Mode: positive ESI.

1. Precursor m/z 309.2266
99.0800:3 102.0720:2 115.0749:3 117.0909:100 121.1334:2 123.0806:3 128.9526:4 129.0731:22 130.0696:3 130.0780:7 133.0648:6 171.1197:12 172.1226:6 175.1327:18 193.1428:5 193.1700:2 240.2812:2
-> Likely formula C15H32O6 ([M+H]+, ion C15H33O6+). (p = 0.91). tR 3.0 min.
Ranked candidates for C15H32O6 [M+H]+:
  PPG (5), CC(O)COC(C)COC(C)COC(C)COC(C)CO (8%)
  OCCCOCCCOCCCOCCCOCCCO (7%)
  something else (85%)
Peaks:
  117.0909 C6H13O2+
  133.0648 C9H9O+
  175.1327 C9H19O3+
  193.1428 C9H21O4+

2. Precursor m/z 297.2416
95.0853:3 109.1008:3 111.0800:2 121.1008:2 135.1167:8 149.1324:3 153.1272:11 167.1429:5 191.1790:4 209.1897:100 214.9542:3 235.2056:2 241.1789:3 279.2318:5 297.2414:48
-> The ion is C18H33O3+. (p = 0.99). tR 5.1 min.
Peaks:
  135.1167 C10H15+
  153.1272 C10H17O+
  167.1429 C11H19O+
  191.1790 C14H23+
  209.1897 C14H25O+
  279.2318 C18H31O2+
  297.2414 precursor

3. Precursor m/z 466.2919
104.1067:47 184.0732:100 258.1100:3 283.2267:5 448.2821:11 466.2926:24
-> Lipid: LPC 14:1 (C22H44NO7P, [M+H]+). The chain is known only by its carbons and double bonds. tR 5.1 min.
Peaks:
  104.1067 C5H14NO+
  184.0732 C5H15NO4P+
  283.2267 C17H31O3+
  448.2821 C22H43NO6P+
  466.2926 precursor

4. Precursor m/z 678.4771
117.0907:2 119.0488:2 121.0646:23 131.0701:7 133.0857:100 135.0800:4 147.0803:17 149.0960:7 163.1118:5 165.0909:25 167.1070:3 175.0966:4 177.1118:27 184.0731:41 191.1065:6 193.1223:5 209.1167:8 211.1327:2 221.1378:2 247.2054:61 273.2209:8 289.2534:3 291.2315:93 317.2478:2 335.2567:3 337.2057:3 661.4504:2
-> Formula C35H64O11 ([M+NH4]+), rings plus double bonds: 4. No structure assigned. tR 6.5 min.
Peaks:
  121.0646 C8H9O+
  131.0701 C6H11O3+
  133.0857 C6H13O3+
  147.0803 C10H11O+
  149.0960 C10H13O+
  163.1118 C11H15O+
  165.0909 C10H13O2+
  177.1118 C8H17O4+
  184.0731 C9H12O4+•
  191.1065 C12H15O2+
  193.1223 C12H17O2+
  209.1167 C12H17O3+
  247.2054 C17H27O+
  273.2209 C19H29O+
  291.2315 C19H31O2+

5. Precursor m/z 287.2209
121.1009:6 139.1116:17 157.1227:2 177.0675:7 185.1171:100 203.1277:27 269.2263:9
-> Likely formula C16H30O4 ([M+H]+, ion C16H31O4+). Likely class: Fatty Acyls. (p = 1.00). tR 6.7 min.
Ranked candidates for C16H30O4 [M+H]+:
  Diisopropyl sebacate, CC(C)OC(=O)CCCCCCCCC(=O)OC(C)C (24%)
  something else (76%)
Peaks:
  121.1009 C9H13+
  139.1116 C9H15O+
  185.1171 C10H17O3+
  203.1277 C10H19O4+

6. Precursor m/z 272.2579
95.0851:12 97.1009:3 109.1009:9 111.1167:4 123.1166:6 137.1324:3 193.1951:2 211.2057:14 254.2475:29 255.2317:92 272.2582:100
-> C16H33NO2, [M+H]+: Myristoyl Ethanolamide or an isomer (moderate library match). CCCCCCCCCCCCCC(=O)NCCO Chain, branch and double-bond positions are not determined. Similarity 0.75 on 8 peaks. tR 7.3 min.
Peaks:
  95.0851 C7H11+
  97.1009 C7H13+
  109.1009 C8H13+
  111.1167 C8H15+
  123.1166 C9H15+
  211.2057 C14H27O+
  254.2475 C16H32NO+
  255.2317 C16H31O2+
  272.2582 precursor

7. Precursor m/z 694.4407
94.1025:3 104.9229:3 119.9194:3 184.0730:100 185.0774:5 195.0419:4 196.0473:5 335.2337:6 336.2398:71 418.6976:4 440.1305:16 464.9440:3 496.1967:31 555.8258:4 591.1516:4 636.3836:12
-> [M+H]+ of PC 30:6, C38H64NO8P (rule-based lipid annotation). tR 7.5 min.
Peaks:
  184.0730 C5H15NO4P+
  195.0419 C6H12O5P+
  335.2337 C17H36O4P+

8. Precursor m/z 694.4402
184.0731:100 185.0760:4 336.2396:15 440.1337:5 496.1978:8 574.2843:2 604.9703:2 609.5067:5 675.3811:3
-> [M+H]+ of PC 30:6, C38H64NO8P (rule-based lipid annotation). tR 7.7 min.
Peaks:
  184.0731 C5H15NO4P+

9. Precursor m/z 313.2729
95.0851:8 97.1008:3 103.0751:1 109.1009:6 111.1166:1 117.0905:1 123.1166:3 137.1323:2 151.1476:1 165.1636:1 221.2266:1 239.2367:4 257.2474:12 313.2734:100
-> The ion is C19H37O3+. (p = 1.00). tR 9.6 min.
Peaks:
  95.0851 C7H11+
  97.1008 C7H13+
  103.0751 C5H11O2+
  109.1009 C8H13+
  111.1166 C8H15+
  117.0905 C6H13O2+
  123.1166 C9H15+
  137.1323 C10H17+
  151.1476 C11H19+
  165.1636 C12H21+
  221.2266 C16H29+
  239.2367 C16H31O+
  257.2474 C16H33O2+
  313.2734 precursor

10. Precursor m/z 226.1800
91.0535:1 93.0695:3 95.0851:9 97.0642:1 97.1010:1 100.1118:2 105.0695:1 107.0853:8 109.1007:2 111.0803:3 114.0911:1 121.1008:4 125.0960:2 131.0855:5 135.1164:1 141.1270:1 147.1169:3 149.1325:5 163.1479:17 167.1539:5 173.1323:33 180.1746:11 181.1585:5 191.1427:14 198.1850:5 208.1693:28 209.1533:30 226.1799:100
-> The ion is C13H24NO2+. (p = 1.00). tR 9.8 min.
Peaks:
  93.0695 C7H9+
  95.0851 C7H11+
  97.0642 C6H9O+
  100.1118 C6H14N+
  107.0853 C8H11+
  109.1007 C8H13+
  111.0803 C7H11O+
  121.1008 C9H13+
  125.0960 C8H13O+
  131.0855 C10H11+
  135.1164 C10H15+
  147.1169 C11H15+
  149.1325 C11H17+
  163.1479 C12H19+
  173.1323 C13H17+
  180.1746 C12H22N+
  181.1585 C12H21O+
  191.1427 C13H19O+
  198.1850 C12H24NO+
  208.1693 C13H22NO+
  209.1533 C13H21O2+
  226.1799 precursor

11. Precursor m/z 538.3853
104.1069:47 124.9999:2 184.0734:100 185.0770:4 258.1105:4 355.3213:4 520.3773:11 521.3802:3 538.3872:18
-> Fragments are those of a lysophosphatidylcholine. Mass fits LPC 19:0, C27H56NO7P, as [M+H]+. The spectrum gives chain length, not branching or attachment site. tR 9.9 min.
Peaks:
  104.1069 C5H14NO+
  184.0734 C5H15NO4P+
  355.3213 C22H43O3+
  538.3872 precursor

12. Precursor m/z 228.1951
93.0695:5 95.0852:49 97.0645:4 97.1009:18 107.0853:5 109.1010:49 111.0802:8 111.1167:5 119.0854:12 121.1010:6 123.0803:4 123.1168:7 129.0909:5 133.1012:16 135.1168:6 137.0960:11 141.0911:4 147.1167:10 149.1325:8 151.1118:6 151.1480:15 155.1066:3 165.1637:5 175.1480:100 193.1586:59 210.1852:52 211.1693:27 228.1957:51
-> The ion is C13H26NO2+. (p = 1.00). tR 10.3 min.
Peaks:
  93.0695 C7H9+
  95.0852 C7H11+
  97.0645 C6H9O+
  97.1009 C7H13+
  107.0853 C8H11+
  109.1010 C8H13+
  111.0802 C7H11O+
  111.1167 C8H15+
  119.0854 C9H11+
  121.1010 C9H13+
  123.0803 C8H11O+
  123.1168 C9H15+
  129.0909 C7H13O2+
  133.1012 C10H13+
  135.1168 C10H15+
  147.1167 C11H15+
  149.1325 C11H17+
  151.1118 C10H15O+
  151.1480 C11H19+
  165.1637 C12H21+
  175.1480 C13H19+
  193.1586 C13H21O+
  210.1852 C13H24NO+
  211.1693 C13H23O2+
  228.1957 precursor

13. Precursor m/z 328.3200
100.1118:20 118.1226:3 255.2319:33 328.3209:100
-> Likely formula C20H41NO2 ([M+H]+, ion C20H42NO2+). (p = 0.99). tR 11.1 min.
Ranked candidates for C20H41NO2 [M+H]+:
  2-(diethylamino)ethyl tetradecanoate, CCCCCCCCCCCCCC(=O)OCCN(CC)CC (48%)
  something else (52%)
Peaks:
  100.1118 C6H14N+
  118.1226 C6H16NO+
  255.2319 C16H31O2+
  328.3209 precursor

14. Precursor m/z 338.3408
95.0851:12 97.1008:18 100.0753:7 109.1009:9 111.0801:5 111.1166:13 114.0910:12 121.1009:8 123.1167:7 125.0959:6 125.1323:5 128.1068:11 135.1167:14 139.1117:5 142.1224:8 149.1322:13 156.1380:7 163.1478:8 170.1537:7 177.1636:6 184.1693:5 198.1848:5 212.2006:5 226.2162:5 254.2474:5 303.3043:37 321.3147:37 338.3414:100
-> FA 22:1 amide, C22H43NO, [M+H]+ (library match). tR 14.0 min.
Peaks:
  97.1008 C7H13+
  109.1009 C8H13+
  111.1166 C8H15+
  114.0910 C6H12NO+
  121.1009 C9H13+
  123.1167 C9H15+
  125.1323 C9H17+
  128.1068 C7H14NO+
  135.1167 C10H15+
  139.1117 C9H15O+
  142.1224 C8H16NO+
  149.1322 C11H17+
  156.1380 C9H18NO+
  163.1478 C12H19+
  170.1537 C10H20NO+
  177.1636 C13H21+
  184.1693 C11H22NO+
  198.1848 C12H24NO+
  212.2006 C13H26NO+
  226.2162 C14H28NO+
  254.2474 C16H32NO+
  303.3043 C22H39+
  321.3147 C22H41O+
  338.3414 precursor

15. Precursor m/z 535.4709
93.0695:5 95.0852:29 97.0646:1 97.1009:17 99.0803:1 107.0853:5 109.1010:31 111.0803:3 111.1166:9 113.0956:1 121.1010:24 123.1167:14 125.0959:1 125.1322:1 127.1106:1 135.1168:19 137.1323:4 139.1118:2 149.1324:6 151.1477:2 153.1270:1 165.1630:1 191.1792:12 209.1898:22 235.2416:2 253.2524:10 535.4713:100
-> The ion is C34H63O4+. (p = 0.95). tR 14.0 min.
Peaks:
  93.0695 C7H9+
  95.0852 C7H11+
  97.1009 C7H13+
  107.0853 C8H11+
  109.1010 C8H13+
  111.0803 C7H11O+
  111.1166 C8H15+
  121.1010 C9H13+
  123.1167 C9H15+
  125.1322 C9H17+
  135.1168 C10H15+
  137.1323 C10H17+
  139.1118 C9H15O+
  149.1324 C11H17+
  151.1477 C11H19+
  153.1270 C10H17O+
  191.1792 C14H23+
  209.1898 C14H25O+
  235.2416 C17H31+
  253.2524 C17H33O+
  535.4713 precursor

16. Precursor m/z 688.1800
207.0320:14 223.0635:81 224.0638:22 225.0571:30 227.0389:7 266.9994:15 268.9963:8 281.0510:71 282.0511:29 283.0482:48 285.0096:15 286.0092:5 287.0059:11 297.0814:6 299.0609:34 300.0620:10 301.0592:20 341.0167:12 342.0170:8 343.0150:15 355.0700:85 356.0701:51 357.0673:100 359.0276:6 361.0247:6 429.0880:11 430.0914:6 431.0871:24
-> No annotation. tR 16.2 min.

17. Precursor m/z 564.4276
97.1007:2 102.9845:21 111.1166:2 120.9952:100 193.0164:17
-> The ion is C30H62NO6S+. (p = 0.92). tR 17.0 min.
Peaks:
  102.9845 C3H3O2S+
  120.9952 C3H5O3S+
  193.0164 C6H9O5S+

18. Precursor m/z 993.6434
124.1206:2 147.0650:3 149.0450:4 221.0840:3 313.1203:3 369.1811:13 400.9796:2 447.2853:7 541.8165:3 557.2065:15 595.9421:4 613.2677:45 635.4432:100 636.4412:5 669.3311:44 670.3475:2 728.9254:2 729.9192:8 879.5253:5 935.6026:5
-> Unknown. tR 22.5 min.

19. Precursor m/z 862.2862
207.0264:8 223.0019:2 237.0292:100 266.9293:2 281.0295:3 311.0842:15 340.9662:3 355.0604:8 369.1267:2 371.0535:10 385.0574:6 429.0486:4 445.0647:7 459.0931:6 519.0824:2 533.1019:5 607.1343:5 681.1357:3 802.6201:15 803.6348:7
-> Unknown. tR 23.2 min.

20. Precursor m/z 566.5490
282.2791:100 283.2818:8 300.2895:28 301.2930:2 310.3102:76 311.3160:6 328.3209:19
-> Likely formula C36H71NO3 ([M+H]+, ion C36H72NO3+). (p = 0.99). tR 23.4 min.
Ranked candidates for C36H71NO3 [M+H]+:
  N-hexadecanoyl-N-(2-hydroxyethyl)octadecanamide, CCCCCCCCCCCCCCCCCC(=O)N(CCO)C(=O)CCCCCCCCCCCCCCC (6%)
  CCCCCCCCCCCCCCCCCC(=O)NCCOC(=O)CCCCCCCCCCCCCCC (in silico) (3%)
  CCCCCCCCCCCCCCCCCC(=O)OCCNC(=O)CCCCCCCCCCCCCCC (in silico) (3%)
  something else (88%)
Peaks:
  282.2791 C18H36NO+
  300.2895 C18H38NO2+
  310.3102 C20H40NO+
  328.3209 C20H42NO2+

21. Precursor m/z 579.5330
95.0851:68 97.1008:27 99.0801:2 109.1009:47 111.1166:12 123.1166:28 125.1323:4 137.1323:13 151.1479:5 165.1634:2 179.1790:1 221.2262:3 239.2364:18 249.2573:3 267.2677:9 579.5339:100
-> The ion is C37H71O4+. (p = 1.00). tR 24.3 min.
Peaks:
  95.0851 C7H11+
  97.1008 C7H13+
  109.1009 C8H13+
  111.1166 C8H15+
  123.1166 C9H15+
  125.1323 C9H17+
  137.1323 C10H17+
  151.1479 C11H19+
  221.2262 C16H29+
  239.2364 C16H31O+
  249.2573 C18H33+
  267.2677 C18H35O+
  579.5339 precursor

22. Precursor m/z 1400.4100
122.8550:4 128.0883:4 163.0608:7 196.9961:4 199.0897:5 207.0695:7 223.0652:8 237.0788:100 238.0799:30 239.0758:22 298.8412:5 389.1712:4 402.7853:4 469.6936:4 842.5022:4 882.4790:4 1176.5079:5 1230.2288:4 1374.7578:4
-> Unassigned. tR 25.5 min.

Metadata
Sample origin: Homo sapiens
MS platform: LTQ Velos ETD
Study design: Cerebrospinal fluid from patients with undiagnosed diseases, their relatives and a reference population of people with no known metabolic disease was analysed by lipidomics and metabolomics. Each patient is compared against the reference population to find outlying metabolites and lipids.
Method: LC-MS/MS lipidomics, positive mode
Material: cerebrospinal fluid
Clinical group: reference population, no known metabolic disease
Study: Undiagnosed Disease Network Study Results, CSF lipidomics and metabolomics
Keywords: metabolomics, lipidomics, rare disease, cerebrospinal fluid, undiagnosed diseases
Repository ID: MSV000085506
